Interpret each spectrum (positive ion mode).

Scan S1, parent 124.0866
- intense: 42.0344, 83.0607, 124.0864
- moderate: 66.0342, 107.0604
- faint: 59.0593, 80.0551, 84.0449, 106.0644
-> Ion formula C6H10N3+; adduct and structure open. Confidence 1.00.
Assigned peaks: 42.0344 = C2H4N+; 59.0593 = C2H7N2+; 66.0342 = C4H4N+; 83.0607 = C4H7N2+; 107.0604 = C6H7N2+; 124.0864 = C6H10N3+ (precursor)

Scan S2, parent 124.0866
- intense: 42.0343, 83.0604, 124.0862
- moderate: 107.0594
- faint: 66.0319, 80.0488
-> Ion formula C6H10N3+; adduct and structure open. Confidence 1.00.
Assigned peaks: 42.0343 = C2H4N+; 80.0488 = C5H6N+; 83.0604 = C4H7N2+; 107.0594 = C6H7N2+; 124.0862 = C6H10N3+ (precursor)

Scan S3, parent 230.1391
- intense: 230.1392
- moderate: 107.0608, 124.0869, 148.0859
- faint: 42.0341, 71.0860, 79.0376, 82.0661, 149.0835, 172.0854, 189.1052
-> Ion formula C12H16N5+; adduct and structure open. Likely class: Diazines. Confidence 0.94.
Assigned peaks: 42.0341 = C2H4N+; 71.0860 = C5H11+; 107.0608 = C6H7N2+; 124.0869 = C6H10N3+; 148.0859 = C8H10N3+; 230.1392 = C12H16N5+ (precursor)

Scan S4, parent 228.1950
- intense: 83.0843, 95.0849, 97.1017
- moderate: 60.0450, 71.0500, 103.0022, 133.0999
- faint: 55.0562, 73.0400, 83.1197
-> Ion formula C13H26NO2+; adduct and structure open. Confidence 0.98.
Assigned peaks: 60.0450 = C2H6NO+; 71.0500 = C4H7O+; 95.0849 = C7H11+; 97.1017 = C7H13+

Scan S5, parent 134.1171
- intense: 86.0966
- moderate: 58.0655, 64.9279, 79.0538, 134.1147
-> Likely formula C6H15NO2 ([M+H]+, ion C6H16NO2+). Confidence 0.90.
Assigned peaks: 58.0655 = C3H8N+; 86.0966 = C5H12N+

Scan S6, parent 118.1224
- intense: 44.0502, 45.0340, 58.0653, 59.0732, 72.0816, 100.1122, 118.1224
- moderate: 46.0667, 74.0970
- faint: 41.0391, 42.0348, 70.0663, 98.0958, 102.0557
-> Formula C6H15NO, ion [M+H]+. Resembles N,N-Diethylethanolamine (OCCN(CC)CC) but not peak for peak; possibly an isomer. Class: Organic nitrogen compounds / Organonitrogen compounds.
Assigned peaks: 44.0502 = C2H6N+; 45.0340 = C2H5O+; 58.0653 = C3H8N+; 72.0816 = C4H10N+; 74.0970 = C4H12N+; 100.1122 = C6H14N+; 118.1224 = C6H16NO+ (precursor)

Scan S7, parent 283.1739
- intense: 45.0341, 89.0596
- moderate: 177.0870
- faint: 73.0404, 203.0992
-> [M+H]+ of C12H26O7: Hexaethylene glycol, OCCOCCOCCOCCOCCOCCO. Likely class: Organooxygen compounds. Confidence 0.95.
Assigned peaks: 45.0341 = C2H5O+; 89.0596 = C4H9O2+ from *CCOCCO
Structure candidates for C12H26O7 [M+H]+, most likely first: Hexaethylene glycol, OCCOCCOCCOCCOCCOCCO 0.95; not listed 0.05

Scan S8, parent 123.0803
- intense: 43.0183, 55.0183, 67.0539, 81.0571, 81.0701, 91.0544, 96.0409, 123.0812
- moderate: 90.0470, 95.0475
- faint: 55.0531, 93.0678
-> Ion formula C8H11O+; adduct and structure open. Confidence 0.93.
Assigned peaks: 43.0183 = C2H3O+; 55.0183 = C3H3O+; 67.0539 = C5H7+; 81.0701 = C6H9+; 90.0470 = C7H6+•; 91.0544 = C7H7+; 123.0812 = C8H11O+ (precursor)
Structure candidates for C8H10O [M+H]+, most likely first: bicyclo[4.2.0]oct-2-en-7-one, O=C1CC2C=CCCC12 0.08; bicyclo[4.2.0]oct-4-en-7-one, O=C1CC2CCC=CC12 0.06; 4-methylidenebicyclo[3.2.0]heptan-6-one, C=C1CCC2CC(=O)C12 0.03; not listed 0.83

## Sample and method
Organism or sample type: Homo sapiens
Mass spectrometer: 6545 Q-TOF LC/MS
Data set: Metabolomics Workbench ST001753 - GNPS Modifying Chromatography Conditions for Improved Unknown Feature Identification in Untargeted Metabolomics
